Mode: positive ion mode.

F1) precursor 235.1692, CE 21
235.1691[100] = precursor / 179.1064[3] = C11H15O2+ (loss of C4H8) / 152.8363[1] / 149.9743[1]
Assignment: Composition C15H23O2+; not identified further. tR 673 s.

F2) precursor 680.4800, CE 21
88.1122[100] / 663.4528[35] = C42H64O4P+ (loss of NH3) / 218.7978[32] / 405.4673[28] / 414.2736[28]
Assignment: Composition C42H67NO4P+; not identified further. This ion alone may not settle the call. tR 674 s.

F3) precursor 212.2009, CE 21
212.2009[100] = precursor / 140.1433[12] = C9H18N+ (loss of C4H8O) / 152.1434[8] = C10H18N+ (loss of C3H8O) / 112.1120[4] = C7H14N+ / 72.0808[4] = C4H10N+ / 86.0966[3] = C5H12N+ / 170.1539[3] = C10H20NO+ (loss of C3H6) / 154.1590[2] = C10H20N+ (loss of C3H6O) / 70.0651[1] = C4H8N+ / 136.9895[1] / 67.0335[1] / 167.1531[1] / 83.0856[1] = C6H11+ / 79.8855[1] / 71.0336[1]
Assignment: Composition C13H26NO+; not identified further. tR 674 s.

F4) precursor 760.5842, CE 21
184.0733[100] = C5H15NO4P+ / 760.5836[78] = precursor / 299.0618[13] / 431.0879[7] / 301.0599[6] / 357.0680[6] / 149.0449[6] = C5H9O5+ / 417.0353[5] / 503.1075[5] / 221.0840[5] / 352.8984[5] / 361.0264[4] / 158.9635[4] / 410.8264[4] / 283.0487[4] / 281.0513[4] / 429.0919[4] / 177.9659[4] / 173.9298[4] / 295.7646[4] / 221.8806[4] / 80.9478[4] / 300.0594[4] / 250.3053[3]
Assignment: Lipid: PC 34:1 (C42H82NO8P, [M+H]+). tR 675 s.

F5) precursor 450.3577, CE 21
60.0808[100] = C3H10N+ / 450.3572[13] = precursor / 391.2851[7] = C24H39O4+ (loss of C3H9N) / 149.0233[3] / 71.0856[1]
Assignment: Composition C27H48NO4+; not identified further. tR 676 s.

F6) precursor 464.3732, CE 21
74.0964[100] = C4H12N+ / 464.3738[7] = precursor / 57.0699[2] / 391.2849[2] / 149.0237[2] / 229.0343[1] / 80.0628[1]
Assignment: Tentative composition C28H50NO4+. tR 677 s.

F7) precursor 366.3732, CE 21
366.3730[100] = precursor / 284.2946[11] = C18H38NO+ (loss of C6H10) / 304.1664[1] / 89.8758[1] / 320.2144[1] / 286.8300[1]
Assignment: Composition C24H48NO+; not identified further. tR 677 s.

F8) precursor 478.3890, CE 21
88.1120[100] = C5H14N+ / 71.0857[5] = C5H11+ / 478.3879[5] = precursor / 75.9879[3] / 250.2336[3] / 215.8632[2]
Assignment: Composition C29H52NO4+; not identified further. Likely class: Steroids and steroid derivatives. tR 678 s.

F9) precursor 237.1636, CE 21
237.1636[100] = precursor / 131.0855[35] = C10H11+ / 107.0852[3] = C8H11+ / 222.1399[2] / 178.8753[2] / 182.0451[1] / 69.0002[1] / 112.0854[1]
Assignment: Composition C18H21+; not identified further. tR 682 s.

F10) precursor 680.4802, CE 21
88.1121[100] / 177.1769[39] / 248.2126[38] = C17H28O+• / 99.0711[36] / 350.1150[36] / 298.0278[36] / 101.8733[35] / 226.9032[30]
Assignment: Composition C42H67NO4P+; not identified further. This ion alone may not settle the call. tR 682 s.

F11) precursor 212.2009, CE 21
212.2009[100] = precursor / 140.1434[11] = C9H18N+ (loss of C4H8O) / 152.1435[6] = C10H18N+ (loss of C3H8O) / 112.1120[4] = C7H14N+ / 72.0808[3] = C4H10N+ / 86.0964[3] = C5H12N+ / 154.1586[3] = C10H20N+ (loss of C3H6O) / 170.1538[2] = C10H20NO+ (loss of C3H6) / 70.0652[1] = C4H8N+
Assignment: Composition C13H26NO+; not identified further. tR 683 s.

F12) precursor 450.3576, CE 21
60.0808[100] = C3H10N+ / 450.3573[13] = precursor / 391.2854[8] / 149.0234[4] / 71.0856[2] / 83.9630[1] / 257.8814[1] / 313.0982[1] / 194.8080[1]
Assignment: Composition C27H48NO4+; not identified further. tR 685 s.

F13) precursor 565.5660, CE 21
565.5662[100] = precursor / 310.3103[25] = C20H40NO+ / 282.2794[25] = C18H36NO+ / 327.3369[24] = C20H43N2O+ / 299.3057[22] = C18H39N2O+ / 309.3266[14] = C20H41N2+ / 281.2951[13] = C18H37N2+ / 188.1007[2] / 65.9467[2]
Assignment: Composition C36H73N2O2+; not identified further. Likely class: Fatty Acyls. tR 685 s.

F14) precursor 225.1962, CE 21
225.1961[100] = precursor / 100.1120[7] = C6H14N+ / 102.1277[4] = C6H16N+ / 143.1181[1] = C7H15N2O+ (loss of C6H10) / 88.1122[1] = C5H14N+ / 52.9067[1]
Assignment: Dicyclohexylurea, O=C(NC1CCCCC1)NC1CCCCC1; C13H24N2O, [M+H]+. No standard was run. Likely class: Organic carbonic acids and derivatives. tR 687 s.
Possible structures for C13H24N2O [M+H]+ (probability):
Dicyclohexylurea, O=C(NC1CCCCC1)NC1CCCCC1, p=92%
other, p=8%

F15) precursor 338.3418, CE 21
338.3418[100] = precursor / 256.2635[8] = C16H34NO+ (loss of C6H10) / 303.3047[2] = C22H39+ (loss of H2O + NH3) / 321.3145[1] = C22H41O+ (loss of NH3) / 57.0699[1] = C4H9+ / 97.1011[1] = C7H13+
Assignment: Composition C22H44NO+; not identified further. tR 688 s.
Possible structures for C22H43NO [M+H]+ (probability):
N-cyclohexylhexadecanamide, CCCCCCCCCCCCCCCC(=O)NC1CCCCC1, p=16%
other, p=84%

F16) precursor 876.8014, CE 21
102.1278[100] / 271.1415[29] = C13H21NO5+• / 844.2902[26] / 850.8149[25]
Assignment: Composition C55H106NO6+; not identified further. tR 689 s.

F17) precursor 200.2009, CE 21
200.2009[100] = precursor / 140.1434[33] = C9H18N+ (loss of C3H8O) / 157.1199[1] / 58.0651[1]
Assignment: Composition C12H26NO+; not identified further. tR 690 s.

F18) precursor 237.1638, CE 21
237.1637[100] = precursor / 131.0855[37] = C10H11+ / 222.1400[5] = C17H18+• / 106.0840[2] / 67.0791[2]
Assignment: Composition C18H21+; not identified further. tR 691 s.

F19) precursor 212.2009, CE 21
212.2009[100] = precursor / 140.1433[13] = C9H18N+ (loss of C4H8O) / 152.1434[5] = C10H18N+ (loss of C3H8O) / 72.0808[4] = C4H10N+ / 112.1121[3] = C7H14N+ / 86.0965[3] = C5H12N+ / 170.1541[2] = C10H20NO+ (loss of C3H6) / 154.1590[2] = C10H20N+ (loss of C3H6O) / 70.0651[2] = C4H8N+ / 58.0652[1] = C3H8N+ / 100.1120[1] = C6H14N+ / 83.0854[1] = C6H11+ / 104.9159[1] / 84.9092[1] / 201.1702[1] / 128.9848[1] / 47.9062[1]
Assignment: Composition C13H26NO+; not identified further. tR 692 s.

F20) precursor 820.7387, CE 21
820.7385[100] = precursor / 549.4872[66] = C35H65O4+ / 547.4721[24] = C35H63O4+ / 521.4572[15] = C33H61O4+ / 577.5182[13] = C37H69O4+ / 575.5029[12] = C37H67O4+ / 313.2734[7] = C19H37O3+ / 523.4706[6] = C33H63O4+ / 413.2657[4] / 551.5024[3] = C35H67O4+ / 237.2221[3] = C16H29O+ / 135.1170[3] = C10H15+ / 311.2578[3] = C19H35O3+ / 550.4923[3] / 239.2372[3] = C16H31O+ / 121.1011[3] = C9H13+ / 219.2106[3] / 257.8331[3] / 95.0858[2] / 185.9469[2] / 88.1196[2]
Assignment: triacylglycerol; TG 48:2; C51H94O6; [M+NH4]+. Only the total of carbons and double bonds is known. tR 693 s.

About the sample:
Source: Homo sapiens; human cytomegalovirus
Acquired on: Thermo Orbitrap Exploris 240
Time: 72 hours post infection
Material: cultured primary fibroblast cells
Treatment: HCMV infection with vehicle (water)
Method: positive mode, reversed phase C18
Strain: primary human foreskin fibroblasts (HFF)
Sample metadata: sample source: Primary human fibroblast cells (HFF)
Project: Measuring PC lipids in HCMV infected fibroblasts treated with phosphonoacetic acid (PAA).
